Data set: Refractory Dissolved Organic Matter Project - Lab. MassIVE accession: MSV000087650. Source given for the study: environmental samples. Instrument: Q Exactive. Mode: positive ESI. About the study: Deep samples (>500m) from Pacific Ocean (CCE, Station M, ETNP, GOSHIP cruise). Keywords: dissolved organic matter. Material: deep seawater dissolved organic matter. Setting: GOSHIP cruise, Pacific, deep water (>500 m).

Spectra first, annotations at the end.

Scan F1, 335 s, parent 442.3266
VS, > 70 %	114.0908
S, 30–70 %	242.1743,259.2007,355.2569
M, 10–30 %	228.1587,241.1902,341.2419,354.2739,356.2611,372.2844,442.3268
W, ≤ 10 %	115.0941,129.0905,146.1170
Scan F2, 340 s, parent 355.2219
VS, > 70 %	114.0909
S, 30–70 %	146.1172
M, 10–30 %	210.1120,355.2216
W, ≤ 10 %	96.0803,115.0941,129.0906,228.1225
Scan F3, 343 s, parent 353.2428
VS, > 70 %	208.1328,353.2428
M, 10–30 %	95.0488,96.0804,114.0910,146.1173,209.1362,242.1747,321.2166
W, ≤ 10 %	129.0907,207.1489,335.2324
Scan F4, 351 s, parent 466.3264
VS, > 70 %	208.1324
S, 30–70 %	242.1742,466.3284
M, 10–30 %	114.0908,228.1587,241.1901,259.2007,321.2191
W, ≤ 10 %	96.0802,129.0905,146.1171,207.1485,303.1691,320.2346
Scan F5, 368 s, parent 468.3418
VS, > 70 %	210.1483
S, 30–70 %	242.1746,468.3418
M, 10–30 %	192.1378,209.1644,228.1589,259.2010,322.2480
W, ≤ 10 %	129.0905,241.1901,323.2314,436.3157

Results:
F1 (442.3266): Likely formula C23H43N3O5 ([M+H]+, ion C23H44N3O5+). Likely class: Fatty Acyls.
Peak assignments: 114.0908 C6H12NO+; 129.0905 C7H13O2+; 146.1170 C7H16NO2+; 228.1587 C12H22NO3+; 241.1902 C13H25N2O2+; 242.1743 C13H24NO3+; 259.2007 C13H27N2O3+; 341.2419 C18H33N2O4+; 354.2739 C19H36N3O3+; 355.2569 C19H35N2O4+; 372.2844 C19H38N3O4+; 442.3268 precursor
Candidates for C23H43N3O5 [M+H]+, with the chance of each: CCCC(=O)NCCCCCC(=O)NCCCCCC(=O)NCCCCCC(=O)OC (in silico) (0.11); not listed (0.89)
F2 (355.2219): Likely formula C18H30N2O5 ([M+H]+, ion C18H31N2O5+). Estimated probability 0.88.
Peak assignments: 96.0803 C6H10N+; 114.0909 C6H12NO+; 129.0906 C7H13O2+; 146.1172 C7H16NO2+; 210.1120 C11H16NO3+; 228.1225 C11H18NO4+; 355.2216 precursor
Candidates for C18H30N2O5 [M+H]+, with the chance of each: COC(=O)CCCCCNC(=O)CCCCCN1C(=O)CC(C)C1=O (in silico) (0.11); not listed (0.89)
F3 (353.2428): Ion formula C19H33N2O4+; adduct and structure open. Likely class: Fatty Acyls.
Peak assignments: 95.0488 C6H7O+; 96.0804 C6H10N+; 114.0910 C6H12NO+; 129.0907 C7H13O2+; 146.1173 C7H16NO2+; 207.1489 C12H19N2O+; 208.1328 C12H18NO2+; 242.1747 C13H24NO3+; 321.2166 C18H29N2O3+; 335.2324 C19H31N2O3+; 353.2428 precursor
F4 (466.3264): Best ion formula, uncertain: C25H44N3O5+. Estimated probability 0.81.
Peak assignments: 96.0802 C6H10N+; 114.0908 C6H12NO+; 129.0905 C7H13O2+; 146.1171 C7H16NO2+; 207.1485 C12H19N2O+; 208.1324 C12H18NO2+; 228.1587 C12H22NO3+; 241.1901 C13H25N2O2+; 242.1742 C13H24NO3+; 259.2007 C13H27N2O3+; 320.2346 C23H30N+; 321.2191 C23H29O+; 466.3284 precursor
F5 (468.3418): Best ion formula, uncertain: C25H46N3O5+. Estimated probability 0.89.
Peak assignments: 129.0905 C7H13O2+; 192.1378 C12H18NO+; 209.1644 C12H21N2O+; 210.1483 C12H20NO2+; 228.1589 C12H22NO3+; 241.1901 C13H25N2O2+; 242.1746 C13H24NO3+; 259.2010 C13H27N2O3+; 322.2480 C18H32N3O2+; 323.2314 C18H31N2O3+; 436.3157 C24H42N3O4+; 468.3418 precursor
